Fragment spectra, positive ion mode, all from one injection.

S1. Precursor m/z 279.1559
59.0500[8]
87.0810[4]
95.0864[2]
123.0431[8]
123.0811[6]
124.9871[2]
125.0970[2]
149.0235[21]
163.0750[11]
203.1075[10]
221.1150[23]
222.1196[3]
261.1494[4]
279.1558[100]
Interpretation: Ion formula C14H24NaO4+; adduct and structure open. Elutes at 208 s.
Peak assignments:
- m/z 279.1558 C14H24NaO4+ (precursor)
- m/z 221.1150 C11H18NaO3+
- m/z 125.0970 C8H13O+
- m/z 123.0811 C8H11O+
- m/z 123.0431 C7H7O2+
- m/z 95.0864 C7H11+
- m/z 87.0810 C5H11O+
- m/z 59.0500 C3H7O+

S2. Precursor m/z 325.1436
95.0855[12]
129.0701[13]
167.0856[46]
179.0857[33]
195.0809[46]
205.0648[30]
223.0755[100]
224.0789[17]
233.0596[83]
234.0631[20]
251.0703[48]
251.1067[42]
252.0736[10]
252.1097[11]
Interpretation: C20H21O4+; most likely C20H20O4 as [M+H]+. No structure assigned. Elutes at 317 s.
Peak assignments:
- m/z 251.1067 C17H15O2+
- m/z 251.0703 C16H11O3+
- m/z 223.0755 C15H11O2+
- m/z 205.0648 C15H9O+
- m/z 195.0809 C14H11O+
- m/z 179.0857 C14H11+
- m/z 167.0856 C13H11+
- m/z 129.0701 C10H9+
- m/z 95.0855 C7H11+
Possible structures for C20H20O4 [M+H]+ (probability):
- 0.34 diethyl (E)-2,3-diphenylbut-2-enedioate, CCOC(=O)C(=C(C(=O)OCC)c1ccccc1)c1ccccc1
- 0.66 none of these

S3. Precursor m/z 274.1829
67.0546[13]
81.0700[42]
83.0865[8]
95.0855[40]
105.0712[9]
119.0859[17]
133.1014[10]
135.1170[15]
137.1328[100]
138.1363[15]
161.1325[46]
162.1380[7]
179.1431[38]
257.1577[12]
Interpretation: Ion formula C14H28NO2S+; adduct and structure open. Elutes at 237 s.
Peak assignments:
- m/z 257.1577 C14H25O2S+
- m/z 179.1431 C12H19O+
- m/z 161.1325 C12H17+
- m/z 137.1328 C10H17+
- m/z 135.1170 C10H15+
- m/z 133.1014 C10H13+
- m/z 119.0859 C9H11+
- m/z 105.0712 C8H9+
- m/z 95.0855 C7H11+
- m/z 83.0865 C6H11+
- m/z 81.0700 C6H9+
- m/z 67.0546 C5H7+

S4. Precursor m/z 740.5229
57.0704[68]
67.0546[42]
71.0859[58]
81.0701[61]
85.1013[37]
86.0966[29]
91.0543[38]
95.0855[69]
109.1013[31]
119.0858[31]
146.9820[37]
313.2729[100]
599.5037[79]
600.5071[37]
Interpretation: Ion formula C41H75NO8P+; adduct and structure open. Likely class: Glycerophospholipids. Elutes at 338 s.
Peak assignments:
- m/z 599.5037 C39H67O4+
- m/z 313.2729 C19H37O3+
- m/z 119.0858 C9H11+
- m/z 109.1013 C8H13+
- m/z 95.0855 C7H11+
- m/z 91.0543 C7H7+
- m/z 86.0966 C5H12N+
- m/z 85.1013 C6H13+
- m/z 81.0701 C6H9+
- m/z 71.0859 C5H11+
- m/z 67.0546 C5H7+
- m/z 57.0704 C4H9+

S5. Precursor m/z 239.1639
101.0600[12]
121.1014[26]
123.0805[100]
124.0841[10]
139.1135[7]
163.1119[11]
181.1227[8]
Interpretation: Ion formula C14H23O3+; adduct and structure open. Elutes at 208 s.
Peak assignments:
- m/z 181.1227 C11H17O2+
- m/z 163.1119 C11H15O+
- m/z 123.0805 C8H11O+
- m/z 121.1014 C9H13+
- m/z 101.0600 C5H9O2+

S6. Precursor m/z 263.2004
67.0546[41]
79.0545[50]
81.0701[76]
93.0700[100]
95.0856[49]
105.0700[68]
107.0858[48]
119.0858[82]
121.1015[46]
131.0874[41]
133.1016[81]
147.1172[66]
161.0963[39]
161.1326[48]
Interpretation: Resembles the [M+H]+ spectrum of FA 20:4 (m/z 305.2475); the precursor differs by -C3H6. Likely C17H26O2, observed as [M+H]+. Most simply C3H6 fewer (shorter chain), position undetermined. The formula is firmer than the structure. Elutes at 303 s.
Peak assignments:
- m/z 161.1326 C12H17+
- m/z 161.0963 C11H13O+
- m/z 147.1172 C11H15+
- m/z 133.1016 C10H13+
- m/z 121.1015 C9H13+
- m/z 119.0858 C9H11+
- m/z 107.0858 C8H11+
- m/z 105.0700 C8H9+
- m/z 95.0856 C7H11+
- m/z 93.0700 C7H9+
- m/z 81.0701 C6H9+
- m/z 79.0545 C6H7+
- m/z 67.0546 C5H7+

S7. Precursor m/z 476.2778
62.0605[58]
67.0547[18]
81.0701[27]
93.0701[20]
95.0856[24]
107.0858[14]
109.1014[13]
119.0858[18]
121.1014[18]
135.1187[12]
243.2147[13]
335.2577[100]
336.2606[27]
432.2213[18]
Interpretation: Fragments are those of a lysophosphatidylethanolamine. Mass fits LPE 18:3, C23H42NO7P, as [M+H]+. Double-bond position and branching are not determined. Elutes at 298 s.
Peak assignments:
- m/z 335.2577 C21H35O3+
- m/z 121.1014 C9H13+
- m/z 119.0858 C9H11+
- m/z 109.1014 C8H13+
- m/z 107.0858 C8H11+
- m/z 95.0856 C7H11+
- m/z 93.0701 C7H9+
- m/z 81.0701 C6H9+
- m/z 67.0547 C5H7+
- m/z 62.0605 C2H8NO+

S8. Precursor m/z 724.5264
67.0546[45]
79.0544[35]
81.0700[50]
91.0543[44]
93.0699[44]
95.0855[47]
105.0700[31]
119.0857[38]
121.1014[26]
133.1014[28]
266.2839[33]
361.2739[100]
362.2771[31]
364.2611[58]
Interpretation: Ion formula C41H75NO7P+; adduct and structure open. Elutes at 466 s.
Peak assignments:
- m/z 361.2739 C23H37O3+
- m/z 266.2839 C18H36N+
- m/z 133.1014 C10H13+
- m/z 121.1014 C9H13+
- m/z 119.0857 C9H11+
- m/z 105.0700 C8H9+
- m/z 95.0855 C7H11+
- m/z 93.0699 C7H9+
- m/z 91.0543 C7H7+
- m/z 81.0700 C6H9+
- m/z 79.0544 C6H7+
- m/z 67.0546 C5H7+

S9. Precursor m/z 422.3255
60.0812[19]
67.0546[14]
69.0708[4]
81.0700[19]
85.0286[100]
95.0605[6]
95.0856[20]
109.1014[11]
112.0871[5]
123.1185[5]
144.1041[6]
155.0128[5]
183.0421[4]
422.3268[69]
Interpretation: Fragments are those of a acylcarnitine. Mass fits CAR 18:3, C25H43NO4, as [M+H]+. Elutes at 305 s.
Peak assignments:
- m/z 422.3268 C25H44NO4+ (precursor)
- m/z 109.1014 C8H13+
- m/z 95.0856 C7H11+
- m/z 85.0286 C4H5O2+
- m/z 81.0700 C6H9+
- m/z 69.0708 C5H9+
- m/z 67.0546 C5H7+
- m/z 60.0812 C3H10N+

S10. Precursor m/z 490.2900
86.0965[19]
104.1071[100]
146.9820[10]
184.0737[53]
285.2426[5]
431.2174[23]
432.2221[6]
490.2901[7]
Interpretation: [M+Na]+ of LPC 14:0, C22H46NO7P; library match, given at the level the spectrum supports. Elutes at 296 s.
Peak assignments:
- m/z 490.2901 C22H46NNaO7P+ (precursor)
- m/z 431.2174 C19H37NaO7P+
- m/z 285.2426 C17H33O3+
- m/z 146.9820 C2H5NaO4P+
- m/z 104.1071 C5H14NO+
- m/z 86.0965 C5H12N+

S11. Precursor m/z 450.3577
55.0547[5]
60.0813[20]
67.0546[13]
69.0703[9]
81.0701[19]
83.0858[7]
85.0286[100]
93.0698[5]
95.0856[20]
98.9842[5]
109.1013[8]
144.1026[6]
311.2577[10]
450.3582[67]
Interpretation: Ion formula C27H48NO4+; adduct and structure open. Likely class: Fatty Acyls. Elutes at 315 s.
Peak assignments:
- m/z 311.2577 C19H35O3+
- m/z 144.1026 C7H14NO2+
- m/z 109.1013 C8H13+
- m/z 95.0856 C7H11+
- m/z 93.0698 C7H9+
- m/z 85.0286 C4H5O2+
- m/z 83.0858 C6H11+
- m/z 81.0701 C6H9+
- m/z 69.0703 C5H9+
- m/z 67.0546 C5H7+
- m/z 60.0813 C3H10N+
- m/z 55.0547 C4H7+

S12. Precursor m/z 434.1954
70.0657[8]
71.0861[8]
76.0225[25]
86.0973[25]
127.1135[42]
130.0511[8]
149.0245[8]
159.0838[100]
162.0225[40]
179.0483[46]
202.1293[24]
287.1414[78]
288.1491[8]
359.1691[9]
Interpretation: C18H32N3O7S+; most likely C18H31N3O7S as [M+H]+. No structure assigned. Likely class: Carboxylic acids and derivatives. Elutes at 170 s.
Peak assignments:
- m/z 162.0225 C5H8NO3S+
- m/z 159.0838 C8H15OS+
- m/z 149.0245 C8H5O3+
- m/z 130.0511 C5H8NO3+
- m/z 86.0973 C5H12N+
- m/z 76.0225 C2H6NS+
- m/z 71.0861 C5H11+
- m/z 70.0657 C4H8N+
Possible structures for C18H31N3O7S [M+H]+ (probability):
- 0.21 CCCCCC(=O)CCSCC(NC(=O)CCC(N)C(=O)O)C(=O)NCC(=O)O (in silico)
- 0.79 none of these

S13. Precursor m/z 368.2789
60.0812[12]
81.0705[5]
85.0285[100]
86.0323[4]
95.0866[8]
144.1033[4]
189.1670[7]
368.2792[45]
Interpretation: Ion formula C21H38NO4+; adduct and structure open. Likely class: Fatty Acyls. Elutes at 280 s.
Peak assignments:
- m/z 368.2792 C21H38NO4+ (precursor)
- m/z 144.1033 C7H14NO2+
- m/z 95.0866 C7H11+
- m/z 85.0285 C4H5O2+
- m/z 81.0705 C6H9+
- m/z 60.0812 C3H10N+

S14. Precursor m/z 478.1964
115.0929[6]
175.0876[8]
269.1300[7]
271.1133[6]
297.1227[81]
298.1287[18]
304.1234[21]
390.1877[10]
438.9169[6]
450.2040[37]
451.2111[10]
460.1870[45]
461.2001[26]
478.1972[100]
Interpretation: Ion formula C26H28N3O6+; adduct and structure open. Elutes at 279 s.
Peak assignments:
- m/z 478.1972 C26H28N3O6+ (precursor)
- m/z 460.1870 C26H26N3O5+
- m/z 450.2040 C25H28N3O5+
- m/z 304.1234 C24H16+•
- m/z 297.1227 C17H17N2O3+
- m/z 271.1133 C20H15O+
- m/z 269.1300 C16H17N2O2+
- m/z 175.0876 C10H11N2O+

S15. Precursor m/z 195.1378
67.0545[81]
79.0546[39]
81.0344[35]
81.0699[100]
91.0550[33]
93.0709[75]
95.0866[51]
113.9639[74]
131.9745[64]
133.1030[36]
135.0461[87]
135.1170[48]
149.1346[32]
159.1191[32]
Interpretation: Ion formula C12H19O2+; adduct and structure open. Elutes at 245 s.
Peak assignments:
- m/z 135.1170 C10H15+
- m/z 95.0866 C7H11+
- m/z 93.0709 C7H9+
- m/z 91.0550 C7H7+
- m/z 81.0699 C6H9+
- m/z 81.0344 C5H5O+
- m/z 79.0546 C6H7+
- m/z 67.0545 C5H7+

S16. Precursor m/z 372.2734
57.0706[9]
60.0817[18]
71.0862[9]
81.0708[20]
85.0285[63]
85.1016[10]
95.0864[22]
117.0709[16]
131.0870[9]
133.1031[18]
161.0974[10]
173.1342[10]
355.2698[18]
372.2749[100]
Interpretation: Fragments are those of a acylcarnitine. Mass fits CAR 13:1;O, C20H37NO5, as [M+H]+. Elutes at 249 s.
Peak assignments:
- m/z 372.2749 C20H38NO5+ (precursor)
- m/z 161.0974 C11H13O+
- m/z 117.0709 C9H9+
- m/z 95.0864 C7H11+
- m/z 85.1016 C6H13+
- m/z 85.0285 C4H5O2+
- m/z 81.0708 C6H9+
- m/z 71.0862 C5H11+
- m/z 60.0817 C3H10N+
- m/z 57.0706 C4H9+

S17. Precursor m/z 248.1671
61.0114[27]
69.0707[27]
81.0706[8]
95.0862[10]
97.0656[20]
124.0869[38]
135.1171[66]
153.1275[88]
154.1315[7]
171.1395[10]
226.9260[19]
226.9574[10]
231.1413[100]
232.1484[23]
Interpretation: Ion formula C12H26NO2S+; adduct and structure open. Elutes at 216 s.
Peak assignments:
- m/z 231.1413 C12H23O2S+
- m/z 153.1275 C10H17O+
- m/z 135.1171 C10H15+
- m/z 97.0656 C6H9O+
- m/z 95.0862 C7H11+
- m/z 81.0706 C6H9+
- m/z 69.0707 C5H9+
- m/z 61.0114 C2H5S+

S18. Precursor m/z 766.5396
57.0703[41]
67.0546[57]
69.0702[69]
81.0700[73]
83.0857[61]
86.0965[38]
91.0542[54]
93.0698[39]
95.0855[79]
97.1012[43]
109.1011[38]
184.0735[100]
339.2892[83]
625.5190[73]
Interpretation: Ion formula C43H77NO8P+; adduct and structure open. Elutes at 346 s.
Peak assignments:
- m/z 625.5190 C41H69O4+
- m/z 339.2892 C21H39O3+
- m/z 184.0735 C5H15NO4P+
- m/z 109.1011 C8H13+
- m/z 97.1012 C7H13+
- m/z 95.0855 C7H11+
- m/z 93.0698 C7H9+
- m/z 91.0542 C7H7+
- m/z 86.0965 C5H12N+
- m/z 83.0857 C6H11+
- m/z 81.0700 C6H9+
- m/z 69.0702 C5H9+
- m/z 67.0546 C5H7+
- m/z 57.0703 C4H9+

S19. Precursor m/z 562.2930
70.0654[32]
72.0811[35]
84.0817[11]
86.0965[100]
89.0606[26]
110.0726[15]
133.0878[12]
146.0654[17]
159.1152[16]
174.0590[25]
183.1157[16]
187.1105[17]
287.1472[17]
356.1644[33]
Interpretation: C24H44N5O8S+; most likely C24H43N5O8S as [M+H]+. No structure assigned. Likely class: Carboxylic acids and derivatives. Elutes at 177 s.
Peak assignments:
- m/z 356.1644 C16H26N3O4S+
- m/z 183.1157 C14H15+
- m/z 174.0590 C7H12NO2S+
- m/z 133.0878 C9H11N+•
- m/z 89.0606 C4H9O2+
- m/z 86.0965 C5H12N+
- m/z 84.0817 C5H10N+
- m/z 72.0811 C4H10N+
- m/z 70.0654 C4H8N+
Possible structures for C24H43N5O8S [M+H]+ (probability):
- 0.16 CSCCC(NC(C)=O)C(=O)NC(CC(C)C)C(=O)NC(CO)C(=O)NC(C(=O)NC(C)C(=O)O)C(C)C (in silico)
- 0.84 none of these

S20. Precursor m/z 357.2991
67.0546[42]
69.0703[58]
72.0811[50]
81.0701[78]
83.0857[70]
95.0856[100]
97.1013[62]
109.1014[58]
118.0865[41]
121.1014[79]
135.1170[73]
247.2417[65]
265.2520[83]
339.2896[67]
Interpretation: [M+H]+ of MG 18:1, C21H40O4. Elutes at 344 s.
Peak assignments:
- m/z 339.2896 C21H39O3+
- m/z 265.2520 C18H33O+
- m/z 247.2417 C18H31+
- m/z 135.1170 C10H15+
- m/z 121.1014 C9H13+
- m/z 109.1014 C8H13+
- m/z 97.1013 C7H13+
- m/z 95.0856 C7H11+
- m/z 83.0857 C6H11+
- m/z 81.0701 C6H9+
- m/z 69.0703 C5H9+
- m/z 67.0546 C5H7+

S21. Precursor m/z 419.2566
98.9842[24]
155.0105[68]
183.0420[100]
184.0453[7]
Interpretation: Ion formula C21H40O6P+; adduct and structure open. This ion alone may not settle the call. Elutes at 335 s.
Peak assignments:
- m/z 183.0420 C5H12O5P+
- m/z 155.0105 C3H8O5P+
- m/z 98.9842 H4O4P+

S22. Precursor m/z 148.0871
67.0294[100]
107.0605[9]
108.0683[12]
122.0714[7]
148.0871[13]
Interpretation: Ion formula C8H10N3+; adduct and structure open. Elutes at 350 s.
Peak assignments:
- m/z 148.0871 C8H10N3+ (precursor)
- m/z 122.0714 C6H8N3+
- m/z 108.0683 C6H8N2+•
- m/z 107.0605 C6H7N2+
- m/z 67.0294 C3H3N2+

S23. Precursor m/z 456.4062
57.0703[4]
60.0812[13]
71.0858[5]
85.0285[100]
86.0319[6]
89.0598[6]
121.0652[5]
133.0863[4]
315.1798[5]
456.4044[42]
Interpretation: Level 3: CAR 20:0 | C27H53NO4 | [M+H]+. Elutes at 333 s.
Peak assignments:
- m/z 456.4044 C27H54NO4+ (precursor)
- m/z 121.0652 C8H9O+
- m/z 85.0285 C4H5O2+
- m/z 71.0858 C5H11+
- m/z 60.0812 C3H10N+
- m/z 57.0703 C4H9+

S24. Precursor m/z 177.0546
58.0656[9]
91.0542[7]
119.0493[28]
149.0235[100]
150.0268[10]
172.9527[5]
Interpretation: Ion formula C10H9O3+; adduct and structure open. May be an in-source fragment. Elutes at 268 s.
Peak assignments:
- m/z 149.0235 C8H5O3+
- m/z 119.0493 C8H7O+
- m/z 91.0542 C7H7+

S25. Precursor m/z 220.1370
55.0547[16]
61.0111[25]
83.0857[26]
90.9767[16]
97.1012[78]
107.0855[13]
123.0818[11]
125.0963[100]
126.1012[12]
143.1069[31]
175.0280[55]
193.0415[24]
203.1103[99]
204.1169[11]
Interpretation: Ion formula C10H22NO2S+; adduct and structure open. Elutes at 169 s.
Peak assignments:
- m/z 203.1103 C10H19O2S+
- m/z 143.1069 C8H15O2+
- m/z 125.0963 C8H13O+
- m/z 123.0818 C8H11O+
- m/z 107.0855 C8H11+
- m/z 97.1012 C7H13+
- m/z 83.0857 C6H11+
- m/z 61.0111 C2H5S+
- m/z 55.0547 C4H7+

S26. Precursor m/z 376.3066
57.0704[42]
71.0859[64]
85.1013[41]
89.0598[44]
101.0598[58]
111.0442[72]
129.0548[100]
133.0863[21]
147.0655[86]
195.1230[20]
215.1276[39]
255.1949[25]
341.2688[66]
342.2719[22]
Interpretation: C20H42NO5+; most likely C20H38O5 as [M+NH4]+. No structure assigned. Likely class: Fatty Acyls. Elutes at 334 s.
Peak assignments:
- m/z 341.2688 C20H37O4+
- m/z 195.1230 C8H19O5+
- m/z 147.0655 C6H11O4+
- m/z 129.0548 C6H9O3+
- m/z 111.0442 C6H7O2+
- m/z 101.0598 C5H9O2+
- m/z 85.1013 C6H13+
- m/z 71.0859 C5H11+
- m/z 57.0704 C4H9+

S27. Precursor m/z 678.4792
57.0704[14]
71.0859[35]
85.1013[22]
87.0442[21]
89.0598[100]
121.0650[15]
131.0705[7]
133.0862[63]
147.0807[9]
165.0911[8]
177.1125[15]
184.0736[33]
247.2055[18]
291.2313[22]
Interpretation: Level 3: related to the [M+NH4]+ ion of Nonoxynol-9, CCCCCCCCCc1ccc(OCCOCCOCCOCCOCCOCCOCCOCCOCCO)cc1, with +C2H4O (+44.0262 Da). Ion C35H68NO11+, neutral C35H64O11. The formula is firmer than the structure. Elutes at 325 s.
Peak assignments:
- m/z 291.2313 C19H31O2+
- m/z 247.2055 C17H27O+
- m/z 177.1125 C8H17O4+
- m/z 165.0911 C10H13O2+
- m/z 147.0807 C10H11O+
- m/z 133.0862 C6H13O3+
- m/z 131.0705 C6H11O3+
- m/z 121.0650 C8H9O+
- m/z 89.0598 C4H9O2+
- m/z 87.0442 C4H7O2+
- m/z 85.1013 C6H13+
- m/z 71.0859 C5H11+
- m/z 57.0704 C4H9+

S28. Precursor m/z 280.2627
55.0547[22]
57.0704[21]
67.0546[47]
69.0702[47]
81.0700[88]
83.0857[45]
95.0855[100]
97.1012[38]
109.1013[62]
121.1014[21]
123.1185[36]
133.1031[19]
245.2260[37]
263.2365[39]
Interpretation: Ion formula C18H34NO+; adduct and structure open. Elutes at 336 s.
Peak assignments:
- m/z 263.2365 C18H31O+
- m/z 245.2260 C18H29+
- m/z 121.1014 C9H13+
- m/z 109.1013 C8H13+
- m/z 97.1012 C7H13+
- m/z 95.0855 C7H11+
- m/z 83.0857 C6H11+
- m/z 81.0700 C6H9+
- m/z 69.0702 C5H9+
- m/z 67.0546 C5H7+
- m/z 57.0704 C4H9+
- m/z 55.0547 C4H7+

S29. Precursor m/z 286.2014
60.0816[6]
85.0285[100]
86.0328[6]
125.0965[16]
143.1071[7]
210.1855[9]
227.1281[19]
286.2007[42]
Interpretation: Ion formula C15H28NO4+; adduct and structure open. Likely class: Fatty Acyls. Elutes at 192 s.
Peak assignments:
- m/z 286.2007 C15H28NO4+ (precursor)
- m/z 227.1281 C12H19O4+
- m/z 210.1855 C13H24NO+
- m/z 143.1071 C8H15O2+
- m/z 125.0965 C8H13O+
- m/z 85.0285 C4H5O2+
- m/z 60.0816 C3H10N+

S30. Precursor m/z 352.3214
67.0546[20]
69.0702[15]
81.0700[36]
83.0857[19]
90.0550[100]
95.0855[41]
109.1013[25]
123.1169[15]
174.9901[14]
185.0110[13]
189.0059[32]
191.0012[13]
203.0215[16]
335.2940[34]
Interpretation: Ion formula C22H42NO2+; adduct and structure open. Elutes at 340 s.
Peak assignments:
- m/z 335.2940 C22H39O2+
- m/z 123.1169 C9H15+
- m/z 109.1013 C8H13+
- m/z 95.0855 C7H11+
- m/z 90.0550 C3H8NO2+
- m/z 83.0857 C6H11+
- m/z 81.0700 C6H9+
- m/z 69.0702 C5H9+
- m/z 67.0546 C5H7+

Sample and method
Organism: Mus musculus
Instrument: Q-Exactive
Preparation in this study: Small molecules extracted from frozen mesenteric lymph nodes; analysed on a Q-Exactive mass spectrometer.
Genotype: LDLR knockout
Latitude and longitude as deposited: 32.84 N, 117.26 W
Treatment: IHH exposure in chamber
Time: 6 weeks
Material: mesenteric lymph node
Medium: high-fat diet
Project: Mouse Mesenteric Lymph Node Metabolites
Keywords: Mouse, Lymph Node
MassIVE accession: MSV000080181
